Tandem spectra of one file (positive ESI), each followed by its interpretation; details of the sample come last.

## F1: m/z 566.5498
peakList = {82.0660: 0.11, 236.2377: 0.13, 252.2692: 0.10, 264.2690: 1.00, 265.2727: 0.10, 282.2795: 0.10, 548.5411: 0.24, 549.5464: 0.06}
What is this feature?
ceramide; Cer 18:1;O2/18:0; C36H71NO3; [M+H]+. Elutes at 814 s.
Peak assignments: 548.5411: C36H70NO2+ (loss of H2O) | 282.2795: C18H36NO+ | 264.2690: C18H34N+ | 252.2692: C17H34N+ | 236.2377: C16H30N+ | 82.0660: C5H8N+

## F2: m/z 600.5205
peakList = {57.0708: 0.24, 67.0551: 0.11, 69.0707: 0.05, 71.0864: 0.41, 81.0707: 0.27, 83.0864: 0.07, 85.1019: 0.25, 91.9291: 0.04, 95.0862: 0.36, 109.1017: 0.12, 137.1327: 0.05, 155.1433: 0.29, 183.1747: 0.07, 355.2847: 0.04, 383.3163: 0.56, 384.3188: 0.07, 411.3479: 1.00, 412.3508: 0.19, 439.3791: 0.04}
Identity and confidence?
Level 3: TG 32:0 | C35H66O6 | [M+NH4]+. Elutes at 811 s.
Peak assignments: 439.3791: C27H51O4+ | 411.3479: C25H47O4+ | 383.3163: C23H43O4+ | 355.2847: C21H39O4+ | 183.1747: C12H23O+ | 155.1433: C10H19O+ | 137.1327: C10H17+ | 109.1017: C8H13+ | 95.0862: C7H11+ | 85.1019: C6H13+ | 83.0864: C6H11+ | 81.0707: C6H9+ | 71.0864: C5H11+ | 69.0707: C5H9+ | 67.0551: C5H7+ | 57.0708: C4H9+

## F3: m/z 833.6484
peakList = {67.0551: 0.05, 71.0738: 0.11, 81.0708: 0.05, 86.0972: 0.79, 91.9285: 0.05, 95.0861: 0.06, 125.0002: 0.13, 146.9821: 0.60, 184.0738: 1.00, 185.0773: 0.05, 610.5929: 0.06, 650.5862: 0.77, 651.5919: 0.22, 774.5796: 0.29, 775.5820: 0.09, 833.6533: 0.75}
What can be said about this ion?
Composition C47H91N2NaO6P+; not identified further. Estimated probability 0.99. Elutes at 809 s.
Peak assignments: 833.6533: precursor | 774.5796: C44H82NNaO6P+ (loss of C3H9N) | 95.0861: C7H11+ | 86.0972: C5H12N+ | 81.0708: C6H9+ | 67.0551: C5H7+

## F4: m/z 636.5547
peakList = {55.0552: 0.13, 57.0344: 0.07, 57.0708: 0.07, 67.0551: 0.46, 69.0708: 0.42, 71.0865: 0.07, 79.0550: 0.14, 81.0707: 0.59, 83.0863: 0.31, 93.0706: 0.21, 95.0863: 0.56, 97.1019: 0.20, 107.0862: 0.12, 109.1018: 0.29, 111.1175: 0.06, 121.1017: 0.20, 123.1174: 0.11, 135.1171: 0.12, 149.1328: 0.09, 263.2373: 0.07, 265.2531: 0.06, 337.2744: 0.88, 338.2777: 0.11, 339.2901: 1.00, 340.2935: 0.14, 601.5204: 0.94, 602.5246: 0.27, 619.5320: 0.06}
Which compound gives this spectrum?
Level 3: DG 18:1_18:2 | C39H70O5 | [M+NH4]+. Elutes at 812 s.
Peak assignments: 619.5320: C39H71O5+ (loss of NH3) | 601.5204: C39H69O4+ (loss of H2O + NH3) | 339.2901: C21H39O3+ | 337.2744: C21H37O3+ | 265.2531: C18H33O+ | 263.2373: C18H31O+ | 149.1328: C11H17+ | 135.1171: C10H15+ | 123.1174: C9H15+ | 121.1017: C9H13+ | 111.1175: C8H15+ | 109.1018: C8H13+ | 107.0862: C8H11+ | 97.1019: C7H13+ | 95.0863: C7H11+ | 93.0706: C7H9+ | 83.0863: C6H11+ | 81.0707: C6H9+ | 79.0550: C6H7+ | 71.0865: C5H11+ | 69.0708: C5H9+ | 67.0551: C5H7+ | 57.0708: C4H9+ | 57.0344: C3H5O+ | 55.0552: C4H7+

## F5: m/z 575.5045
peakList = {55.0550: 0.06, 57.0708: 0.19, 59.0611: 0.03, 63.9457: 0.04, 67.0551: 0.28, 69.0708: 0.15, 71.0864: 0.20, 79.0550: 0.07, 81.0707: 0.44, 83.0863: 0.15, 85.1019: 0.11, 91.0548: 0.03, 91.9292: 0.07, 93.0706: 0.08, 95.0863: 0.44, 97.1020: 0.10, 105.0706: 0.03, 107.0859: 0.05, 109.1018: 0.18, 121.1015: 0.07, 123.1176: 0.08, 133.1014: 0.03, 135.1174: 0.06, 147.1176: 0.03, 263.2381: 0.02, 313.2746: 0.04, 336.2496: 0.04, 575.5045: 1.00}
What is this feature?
Composition C37H67O4+; not identified further. Estimated probability 1.00. Elutes at 811 s.
Peak assignments: 575.5045: precursor | 313.2746: C19H37O3+ | 263.2381: C18H31O+ | 147.1176: C11H15+ | 135.1174: C10H15+ | 133.1014: C10H13+ | 123.1176: C9H15+ | 121.1015: C9H13+ | 109.1018: C8H13+ | 107.0859: C8H11+ | 105.0706: C8H9+ | 97.1020: C7H13+ | 95.0863: C7H11+ | 93.0706: C7H9+ | 91.0548: C7H7+ | 85.1019: C6H13+ | 83.0863: C6H11+ | 81.0707: C6H9+ | 79.0550: C6H7+ | 71.0864: C5H11+ | 69.0708: C5H9+ | 67.0551: C5H7+ | 57.0708: C4H9+ | 55.0550: C4H7+

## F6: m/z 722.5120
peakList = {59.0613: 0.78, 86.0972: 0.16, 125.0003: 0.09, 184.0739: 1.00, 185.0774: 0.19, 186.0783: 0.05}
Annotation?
Precursor ion composition C41H73NO7P+; no structure assigned. Elutes at 813 s.
Peak assignments: 184.0739: C5H15NO4P+ | 125.0003: C2H6O4P+ | 86.0972: C5H12N+

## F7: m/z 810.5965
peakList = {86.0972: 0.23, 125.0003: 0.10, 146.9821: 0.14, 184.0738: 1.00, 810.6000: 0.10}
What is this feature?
Ion C46H85NO8P+, likely [M+H]+ of C46H84NO8P; structure open. Estimated probability 0.94. Elutes at 807 s.
Peak assignments: 810.6000: precursor | 184.0738: C5H15NO4P+ | 125.0003: C2H6O4P+ | 86.0972: C5H12N+

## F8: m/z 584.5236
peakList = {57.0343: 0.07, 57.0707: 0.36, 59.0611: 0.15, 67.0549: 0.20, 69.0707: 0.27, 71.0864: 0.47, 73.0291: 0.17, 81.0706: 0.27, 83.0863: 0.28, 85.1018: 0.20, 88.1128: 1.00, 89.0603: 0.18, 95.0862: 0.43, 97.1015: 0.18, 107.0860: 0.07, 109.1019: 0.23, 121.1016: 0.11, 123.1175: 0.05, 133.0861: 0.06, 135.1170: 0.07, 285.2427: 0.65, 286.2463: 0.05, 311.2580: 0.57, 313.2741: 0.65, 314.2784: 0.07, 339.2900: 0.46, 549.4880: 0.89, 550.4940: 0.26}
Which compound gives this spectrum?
Composition C35H70NO5+; not identified further. Estimated probability 0.99. Elutes at 808 s.
Peak assignments: 549.4880: C35H65O4+ (loss of H2O + NH3) | 339.2900: C21H39O3+ | 313.2741: C19H37O3+ | 311.2580: C19H35O3+ | 285.2427: C17H33O3+ | 135.1170: C10H15+ | 123.1175: C9H15+ | 121.1016: C9H13+ | 109.1019: C8H13+ | 107.0860: C8H11+ | 97.1015: C7H13+ | 95.0862: C7H11+ | 85.1018: C6H13+ | 83.0863: C6H11+ | 81.0706: C6H9+ | 73.0291: C3H5O2+ | 71.0864: C5H11+ | 69.0707: C5H9+ | 67.0549: C5H7+ | 57.0707: C4H9+ | 57.0343: C3H5O+

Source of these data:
Source: Homo sapiens
MS platform: Q-Exactive
Study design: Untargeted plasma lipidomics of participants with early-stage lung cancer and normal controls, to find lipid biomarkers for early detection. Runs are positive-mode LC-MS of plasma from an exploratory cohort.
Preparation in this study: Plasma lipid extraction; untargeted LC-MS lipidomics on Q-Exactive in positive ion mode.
Method: positive mode LC-MS, Q-Exactive
Material: plasma
Clinical group: early-stage lung cancer
Title: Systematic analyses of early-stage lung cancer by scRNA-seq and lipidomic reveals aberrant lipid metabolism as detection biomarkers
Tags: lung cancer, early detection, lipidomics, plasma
